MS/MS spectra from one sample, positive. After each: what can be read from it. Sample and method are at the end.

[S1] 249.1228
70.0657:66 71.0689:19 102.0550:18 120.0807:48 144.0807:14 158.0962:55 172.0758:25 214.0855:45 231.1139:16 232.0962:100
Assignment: Composition C13H17N2O3+; not identified further. Retention 415 s.
Peaks: 232.0962: C13H14NO3+ loss of NH3; 214.0855: C13H12NO2+ loss of H2O + NH3; 172.0758: C11H10NO+ loss of C2H7NO2; 158.0962: C11H12N+ loss of C2H5NO3; 144.0807: C10H10N+ loss of C3H7NO3; 120.0807: C8H10N+ loss of C5H7NO3; 102.0550: C4H8NO2+ loss of C9H9NO; 70.0657: C4H8N+ loss of C9H9NO3

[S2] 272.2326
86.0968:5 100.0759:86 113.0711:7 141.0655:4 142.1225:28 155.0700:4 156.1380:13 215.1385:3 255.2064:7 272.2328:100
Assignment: C14H30N3O2+; most likely C14H29N3O2 as [M+H]+. No structure assigned. Retention 410 s.
Structure candidates for C14H29N3O2 [M+H]+, most likely first: 0.16 CCCCC(=O)NCCCCNCCCNC(C)=O (in silico); 0.05 CCCCC(=O)NCCCNCCCCNC(C)=O (in silico); 0.79 other
Peaks: 272.2328: precursor; 255.2064: C14H27N2O2+ loss of NH3; 156.1380: C9H18NO+ loss of C5H12N2O; 142.1225: C8H16NO+ loss of C6H14N2O; 141.0655: C6H9N2O2+ loss of C8H21N; 113.0711: C5H9N2O+ loss of C9H21NO; 100.0759: C5H10NO+ loss of C9H20N2O; 86.0968: C5H12N+ loss of C9H18N2O2

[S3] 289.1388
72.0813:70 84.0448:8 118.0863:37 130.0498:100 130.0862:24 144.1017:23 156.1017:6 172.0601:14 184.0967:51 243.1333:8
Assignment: C12H21N2O6+; most likely C12H20N2O6 as [M+H]+. No structure assigned. Likely class: Carboxylic acids and derivatives. Retention 419 s.
Structure candidates for C12H20N2O6 [M+H]+, most likely first: 0.22 CC(=O)NC(CCC(=O)NC(C(=O)O)C(C)C)C(=O)O (in silico); 0.78 other
Peaks: 243.1333: C11H19N2O4+ loss of CH2O2; 184.0967: C9H14NO3+ loss of C3H7NO3; 172.0601: C7H10NO4+ loss of C5H11NO2; 156.1017: C8H14NO2+ loss of C4H7NO4; 144.1017: C7H14NO2+ loss of C5H7NO4; 130.0862: C6H12NO2+ loss of C6H9NO4; 130.0498: C5H8NO3+ loss of C7H13NO3; 118.0863: C5H12NO2+ loss of C7H9NO4; 84.0448: C4H6NO+; 72.0813: C4H10N+

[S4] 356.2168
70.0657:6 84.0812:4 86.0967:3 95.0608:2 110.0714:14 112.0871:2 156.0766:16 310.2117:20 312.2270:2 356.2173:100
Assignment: C17H30N3O5+; most likely C17H29N3O5 as [M+H]+. No structure assigned. Retention 412 s.
Peaks: 356.2173: precursor; 312.2270: C16H30N3O3+ loss of CO2; 310.2117: C16H28N3O3+ loss of CH2O2; 156.0766: C6H10N3O2+; 112.0871: C5H10N3+; 110.0714: C5H8N3+; 95.0608: C5H7N2+; 86.0967: C5H12N+; 84.0812: C5H10N+; 70.0657: C4H8N+

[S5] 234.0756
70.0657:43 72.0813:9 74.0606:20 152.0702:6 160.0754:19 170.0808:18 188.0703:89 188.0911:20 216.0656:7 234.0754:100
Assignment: Composition C12H12NO4+; not identified further. Retention 418 s.
Peaks: 234.0754: precursor; 216.0656: C12H10NO3+ loss of H2O; 188.0703: C11H10NO2+ loss of CH2O2; 160.0754: C10H10NO+ loss of C2H2O3; 152.0702: C8H10NO2+ loss of C4H2O2; 70.0657: C4H8N+ loss of C8H4O4

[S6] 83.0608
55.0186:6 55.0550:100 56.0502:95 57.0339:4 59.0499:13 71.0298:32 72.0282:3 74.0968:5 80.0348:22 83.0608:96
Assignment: No confident match or formula. Retention 413 s.

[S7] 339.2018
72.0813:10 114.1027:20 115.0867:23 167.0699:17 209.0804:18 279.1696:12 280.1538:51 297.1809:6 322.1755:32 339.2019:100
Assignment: C16H27N4O4+; most likely C16H26N4O4 as [M+H]+. No structure assigned. Retention 419 s.
Structure candidates for C16H26N4O4 [M+H]+, most likely first: 0.12 COc1cc(CCC(=O)NCCCCN=C(N)N)cc(OC)c1O (in silico); 0.88 other
Peaks: 339.2019: precursor; 322.1755: C16H24N3O4+ loss of NH3; 297.1809: C15H25N2O4+ loss of CH2N2; 280.1538: C15H22NO4+ loss of CH5N3; 279.1696: C15H23N2O3+ loss of CH4N2O; 209.0804: C11H13O4+ loss of C5H14N4; 167.0699: C9H11O3+ loss of C7H16N4O; 115.0867: C5H11N2O+; 114.1027: C5H12N3+; 72.0813: C4H10N+

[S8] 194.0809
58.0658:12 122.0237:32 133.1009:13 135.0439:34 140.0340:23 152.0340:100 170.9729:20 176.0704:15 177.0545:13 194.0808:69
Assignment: Composition C10H12NO3+; not identified further. Retention 417 s.
Peaks: 194.0808: precursor; 177.0545: C10H9O3+ loss of NH3; 176.0704: C10H10NO2+ loss of H2O; 152.0340: C7H6NO3+ loss of C3H6; 140.0340: C6H6NO3+ loss of C4H6; 135.0439: C8H7O2+ loss of C2H5NO; 122.0237: C6H4NO2+ loss of C4H8O; 58.0658: C3H8N+ loss of C7H4O3

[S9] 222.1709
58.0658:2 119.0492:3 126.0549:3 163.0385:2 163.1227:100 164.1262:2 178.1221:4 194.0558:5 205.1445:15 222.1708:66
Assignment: C11H20N5+; most likely C11H19N5 as [M+H]+. No structure assigned. Retention 414 s.
Peaks: 222.1708: precursor; 205.1445: C11H17N4+ loss of NH3; 163.1227: C10H15N2+ loss of CH5N3

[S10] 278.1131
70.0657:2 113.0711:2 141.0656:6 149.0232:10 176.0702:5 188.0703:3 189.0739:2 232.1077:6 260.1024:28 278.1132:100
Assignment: Composition C13H16N3O4+; not identified further. Retention 419 s.
Peaks: 278.1132: precursor; 260.1024: C13H14N3O3+ loss of H2O; 232.1077: C12H14N3O2+ loss of CH2O2; 188.0703: C11H10NO2+ loss of C2H6N2O2; 176.0702: C10H10NO2+ loss of C3H6N2O2; 149.0232: C8H5O3+ loss of C5H11N3O; 141.0656: C6H9N2O2+ loss of C7H7NO2; 113.0711: C5H9N2O+ loss of C8H7NO3; 70.0657: C4H8N+

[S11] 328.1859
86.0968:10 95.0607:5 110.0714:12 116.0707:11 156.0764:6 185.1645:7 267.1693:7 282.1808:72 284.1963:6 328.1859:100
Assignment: C15H26N3O5+; most likely C15H25N3O5 as [M+H]+. No structure assigned. Retention 419 s.
Structure candidates for C15H25N3O5 [M+H]+, most likely first: 0.11 O=C(CCCCCCC(O)CO)NC(Cc1cnc[nH]1)C(=O)O (in silico); 0.89 other
Peaks: 328.1859: precursor; 284.1963: C14H26N3O3+ loss of CO2; 282.1808: C14H24N3O3+ loss of CH2O2; 267.1693: C14H23N2O3+ loss of CH3NO2; 185.1645: C10H21N2O+ loss of C5H5NO4; 156.0764: C6H10N3O2+ loss of C9H16O3; 116.0707: C5H10NO2+; 110.0714: C5H8N3+; 95.0607: C5H7N2+; 86.0968: C5H12N+

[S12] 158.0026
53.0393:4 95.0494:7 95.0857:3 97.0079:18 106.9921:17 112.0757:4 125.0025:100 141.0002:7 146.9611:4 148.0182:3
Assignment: No confident match or formula. Retention 419 s.

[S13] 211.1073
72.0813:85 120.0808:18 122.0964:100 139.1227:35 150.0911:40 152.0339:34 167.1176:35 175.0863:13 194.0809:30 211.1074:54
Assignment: C10H15N2O3+; most likely C10H14N2O3 as [M+H]+. No structure assigned. Retention 413 s.
Structure candidates for C10H14N2O3 [M+H]+, most likely first: 0.12 NCCCCn1c(C=O)ccc1C(=O)O (in silico); 0.88 other
Peaks: 211.1074: precursor; 194.0809: C10H12NO3+ loss of NH3; 175.0863: C10H11N2O+ loss of 2 H2O; 167.1176: C9H15N2O+ loss of CO2; 152.0339: C7H6NO3+ loss of C3H9N; 150.0911: C9H12NO+ loss of CH3NO2; 139.1227: C8H15N2+ loss of C2O3; 122.0964: C8H12N+ loss of C2H3NO3; 120.0808: C8H10N+ loss of C2H5NO3; 72.0813: C4H10N+ loss of C6H5NO3

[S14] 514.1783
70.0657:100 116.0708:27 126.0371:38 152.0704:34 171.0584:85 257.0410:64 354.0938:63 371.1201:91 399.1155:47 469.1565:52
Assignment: C21H32N5O6S2+; most likely C21H31N5O6S2 as [M+H]+. No structure assigned. Likely class: Polypeptides. Retention 418 s.
Structure candidates for C21H31N5O6S2 [M+H]+, most likely first: 0.15 NC1CSSCC(C(=O)N2CCCC2C(=O)O)NC(=O)C2CCCN2C(=O)C2CCCN2C1=O (in silico); 0.85 other
Peaks: 469.1565: C20H29N4O5S2+ loss of CH3NO; 399.1155: C16H23N4O4S2+ loss of C5H9NO2; 371.1201: C15H23N4O3S2+ loss of C6H9NO3; 354.0938: C15H20N3O3S2+ loss of C6H12N2O3; 171.0584: C7H11N2OS+; 152.0704: C8H10NO2+; 126.0371: C6H8NS+; 116.0708: C5H10NO2+; 70.0657: C4H8N+

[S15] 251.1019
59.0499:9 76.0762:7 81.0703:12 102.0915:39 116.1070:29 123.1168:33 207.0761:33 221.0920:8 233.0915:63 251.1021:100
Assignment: Tentative composition C12H15N2O4+. Retention 412 s.
Peaks: 251.1021: precursor; 233.0915: C12H13N2O3+ loss of H2O; 221.0920: C11H13N2O3+ loss of CH2O; 207.0761: C10H11N2O3+ loss of C2H4O; 123.1168: C9H15+ loss of C3N2O4; 81.0703: C6H9+ loss of C6H6N2O4; 76.0762: C3H10NO+ loss of C9H5NO3; 59.0499: C3H7O+ loss of C9H8N2O3

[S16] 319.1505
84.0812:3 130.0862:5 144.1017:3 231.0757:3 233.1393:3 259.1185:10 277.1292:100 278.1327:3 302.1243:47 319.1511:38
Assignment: Tentative composition C14H19N6O3+. Retention 416 s.
Peaks: 319.1511: precursor; 302.1243: C14H16N5O3+ loss of NH3; 277.1292: C13H17N4O3+ loss of CH2N2; 259.1185: C13H15N4O2+ loss of CH4N2O; 130.0862: C6H12NO2+ loss of C8H7N5O

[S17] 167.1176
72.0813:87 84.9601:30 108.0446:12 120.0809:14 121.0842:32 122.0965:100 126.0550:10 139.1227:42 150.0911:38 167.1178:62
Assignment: Composition C9H15N2O+; not identified further. May be an in-source fragment. Co-elutes with S13, which gives this ion as a fragment: possibly formed in the source. Retention 415 s.
Peaks: 167.1178: precursor; 150.0911: C9H12NO+ loss of NH3; 139.1227: C8H15N2+ loss of CO; 122.0965: C8H12N+ loss of CH3NO; 120.0809: C8H10N+ loss of CH5NO; 108.0446: C6H6NO+ loss of C3H9N; 72.0813: C4H10N+ loss of C5H5NO

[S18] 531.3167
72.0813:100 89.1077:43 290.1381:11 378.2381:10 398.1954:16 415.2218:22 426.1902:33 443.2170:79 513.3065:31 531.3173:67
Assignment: C28H43N4O6+; most likely C28H42N4O6 as [M+H]+. No structure assigned. Retention 417 s.
Peaks: 531.3173: precursor; 513.3065: C28H41N4O5+ loss of H2O; 443.2170: C24H31N2O6+ loss of C4H12N2; 415.2218: C23H31N2O5+ loss of C5H12N2O; 398.1954: C23H28NO5+ loss of C5H15N3O; 378.2381: C20H32N3O4+ loss of C8H11NO2; 290.1381: C16H20NO4+; 89.1077: C4H13N2+; 72.0813: C4H10N+

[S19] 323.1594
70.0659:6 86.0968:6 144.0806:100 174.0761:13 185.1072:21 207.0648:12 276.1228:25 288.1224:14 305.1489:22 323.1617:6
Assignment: C16H23N2O5+; most likely C16H22N2O5 as [M+H]+. No structure assigned. Retention 417 s.
Structure candidates for C16H22N2O5 [M+H]+, most likely first: 0.07 OCC1OC(O)C(NCCc2c[nH]c3ccccc23)C(O)C1O (in silico); 0.06 NCCc1cn(C2OC(CO)C(O)C(O)C2O)c2ccccc12; 0.03 OCC1OC(NCCc2c[nH]c3ccccc23)C(O)C(O)C1O (in silico); 0.84 other
Peaks: 323.1617: precursor; 305.1489: C16H21N2O4+ loss of H2O; 288.1224: C16H18NO4+ loss of H2O + NH3; 276.1228: C15H18NO4+ loss of CH5NO; 207.0648: C11H11O4+ loss of C5H12N2O; 185.1072: C12H13N2+ loss of C4H10O5; 174.0761: C7H12NO4+ loss of C9H11NO; 144.0806: C10H10N+ loss of C6H13NO5; 86.0968: C5H12N+; 70.0659: C4H8N+

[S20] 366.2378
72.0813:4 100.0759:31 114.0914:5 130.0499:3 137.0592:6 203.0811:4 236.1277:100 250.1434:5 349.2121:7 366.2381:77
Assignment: C19H32N3O4+; most likely C19H31N3O4 as [M+H]+. No structure assigned. Retention 411 s.
Structure candidates for C19H31N3O4 [M+H]+, most likely first: 0.13 COc1cc(CCC(=O)NCCCNCCCCNC(C)=O)ccc1O (in silico); 0.04 COc1cc(CCC(=O)NCCCCNCCCNC(C)=O)ccc1O (in silico); 0.83 other
Peaks: 366.2381: precursor; 349.2121: C19H29N2O4+ loss of NH3; 250.1434: C14H20NO3+ loss of C5H12N2O; 236.1277: C13H18NO3+ loss of C6H14N2O; 137.0592: C8H9O2+; 114.0914: C6H12NO+; 100.0759: C5H10NO+; 72.0813: C4H10N+

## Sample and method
Organism: Mus musculus
Treatment: high-fat diet
Dataset: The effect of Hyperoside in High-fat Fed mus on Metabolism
Tags: hyperin, intestinal flora, transcriptomics, metabolomics
